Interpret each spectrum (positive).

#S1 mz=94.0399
40.018/24 C2H2N+ loss of C2H2N2; 52.019/8 C3H2N+ loss of CH2N2; 67.029/100 C3H3N2+ loss of HCN; 77.038/9; 79.055/3; 94.041/75 C4H4N3+ precursor
Assignment: Likely formula C4H3N3 ([M+H]+, ion C4H4N3+).
Chance of each structure for C4H3N3 [M+H]+: 1H-imidazole-5-carbonitrile, N#Cc1cnc[nH]1 (0.08); 2-(aminomethylidene)propanedinitrile, N#CC(C#N)=CN (0.07); something else (0.85)

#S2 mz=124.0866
42.035/100 C2H4N+ loss of C4H6N2; 42.059/3; 66.035/12 C4H4N+ loss of C2H6N2; 78.042/3; 83.060/60 C4H7N2+ loss of C2H3N; 107.060/8 C6H7N2+ loss of NH3; 124.087/93 C6H10N3+ precursor
Assignment: Composition C6H10N3+; not identified further.

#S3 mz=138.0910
42.034/7 C2H4N+ loss of C6H8O; 43.018/7 C2H3O+ loss of C6H9N; 69.069/9 C5H9+ loss of C3H3NO; 77.037/5 C6H5+ loss of C2H7NO; 79.054/6 C6H7+ loss of C2H5NO; 93.069/4 C7H9+ loss of CH3NO; 94.064/11 C6H8N+ loss of C2H4O; 95.048/4; 96.080/5 C6H10N+ loss of C2H2O; 97.076/6;
105.069/4; 120.079/9; 121.088/45 C8H11N+•; 138.091/100 C8H12NO+ precursor
Assignment: Composition C8H12NO+; not identified further.

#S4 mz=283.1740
45.034/100 C2H5O+; 57.071/3; 83.085/3; 87.043/4; 89.060/35 C4H9O2+; 112.084/3; 133.084/10; 133.164/2; 177.083/4; 204.136/3;
268.141/2
Assignment: Best structure, with high confidence: Hexaethylene glycol, OCCOCCOCCOCCOCCOCCO (C12H26O7, [M+H]+). Likely class: Organooxygen compounds.
Chance of each structure for C12H26O7 [M+H]+: Hexaethylene glycol, OCCOCCOCCOCCOCCOCCO (0.95); something else (0.05)

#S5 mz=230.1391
42.034/4 C2H4N+; 43.054/5 C3H7+; 44.049/5 C2H6N+; 58.066/2 C3H8N+; 66.032/3; 82.065/9 C5H8N+; 107.059/11; 124.087/13 C6H10N3+; 148.087/5 C8H10N3+ loss of C4H6N2; 149.081/7;
172.085/3 C10H10N3+ loss of C2H6N2; 189.111/4; 212.235/3; 230.139/100 C12H16N5+ precursor
Assignment: Composition C12H16N5+; not identified further.

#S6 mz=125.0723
41.040/6; 42.034/100 C2H4N+ loss of C4H5NO; 43.017/3; 43.037/4; 59.061/4 C2H7N2+ loss of C4H2O; 67.029/9 C3H3N2+ loss of C3H6O; 69.044/10 C3H5N2+ loss of C3H4O; 84.044/58 C4H6NO+ loss of C2H3N; 84.061/10; 85.027/12;
107.058/10
Assignment: Composition C6H9N2O+; not identified further.

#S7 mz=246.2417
43.054/40 C3H7+; 57.069/15 C4H9+; 70.064/9; 87.043/6 C4H7O2+; 88.077/38; 88.107/2; 117.072/15; 124.088/4; 228.191/15; 246.242/100 C14H32NO2+ precursor
Assignment: Composition C14H32NO2+; not identified further. Likely class: Fatty Acyls.

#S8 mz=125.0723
42.034/100 C2H4N+ loss of C4H5NO; 43.018/17 C2H3O+ loss of C4H6N2; 43.039/34; 58.063/10; 68.049/9 C4H6N+ loss of C2H3NO; 69.042/11; 83.061/29 C4H7N2+ loss of C2H2O; 84.044/69 C4H6NO+ loss of C2H3N; 84.058/29; 95.062/19;
108.059/3; 108.079/17; 125.072/80 C6H9N2O+ precursor
Assignment: Composition C6H9N2O+; not identified further.

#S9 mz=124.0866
41.038/3; 42.034/59 C2H4N+ loss of C4H6N2; 44.023/4; 66.034/11 C4H4N+ loss of C2H6N2; 80.055/5; 81.057/4; 82.041/6; 83.060/67 C4H7N2+ loss of C2H3N; 84.041/2; 92.049/4;
96.062/4; 106.066/3; 107.060/10 C6H7N2+ loss of NH3; 124.086/100 C6H10N3+ precursor
Assignment: Composition C6H10N3+; not identified further.

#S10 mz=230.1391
42.034/16 C2H4N+; 66.038/3; 67.027/2; 82.066/22 C5H8N+; 83.084/2; 107.059/9 C6H7N2+; 124.086/34 C6H10N3+; 133.050/6 C6H5N4+ loss of C6H11N; 148.087/10 C8H10N3+ loss of C4H6N2; 149.083/18;
189.111/17; 190.116/7; 213.108/2; 230.140/100 C12H16N5+ precursor
Assignment: Composition C12H16N5+; not identified further. Likely class: Diazines.

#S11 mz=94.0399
40.018/36 C2H2N+ loss of C2H2N2; 52.019/16 C3H2N+ loss of CH2N2; 67.029/100 C3H3N2+ loss of HCN; 77.013/3; 79.041/7; 94.040/65 C4H4N3+ precursor
Assignment: Likely formula C4H3N3 ([M+H]+, ion C4H4N3+).
Chance of each structure for C4H3N3 [M+H]+: 1H-imidazole-5-carbonitrile, N#Cc1cnc[nH]1 (0.08); 2-(aminomethylidene)propanedinitrile, N#CC(C#N)=CN (0.07); something else (0.85)

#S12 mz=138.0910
41.040/4; 42.034/4 C2H4N+ loss of C6H8O; 43.018/16 C2H3O+ loss of C6H9N; 55.018/4 C3H3O+ loss of C5H9N; 79.053/7; 81.069/5 C6H9+ loss of C2H3NO; 82.065/2 C5H8N+ loss of C3H4O; 95.074/12; 96.081/10 C6H10N+ loss of C2H2O; 105.070/2;
106.063/4; 120.079/7; 121.088/46 C8H11N+•; 138.092/100 C8H12NO+ precursor
Assignment: Likely formula C8H11NO ([M+H]+, ion C8H12NO+).
Chance of each structure: 2,4,6-Trimethylpyridine 1-oxide, Cc1cc(C)[n+]([O-])c(C)c1 as [M+H]+ (0.25); 1-hydroxy-2,4,5-trimethylpyridin-1-ium, Cc1cc(C)[n+](O)cc1C as [M]+ (0.13); 1-hydroxy-2,3,6-trimethylpyridin-1-ium, Cc1ccc(C)[n+](O)c1C as [M]+ (0.09); 1-hydroxy-2,3,4-trimethylpyridin-1-ium, Cc1cc[n+](O)c(C)c1C as [M]+ (0.07); 2,3,5-trimethyl-1-oxidopyridin-1-ium, Cc1cc(C)c(C)[n+]([O-])c1 as [M+H]+ (0.04); something else (0.42)

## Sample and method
Organism or sample type: Homo sapiens
MS platform: 6545 Q-TOF LC/MS
Project: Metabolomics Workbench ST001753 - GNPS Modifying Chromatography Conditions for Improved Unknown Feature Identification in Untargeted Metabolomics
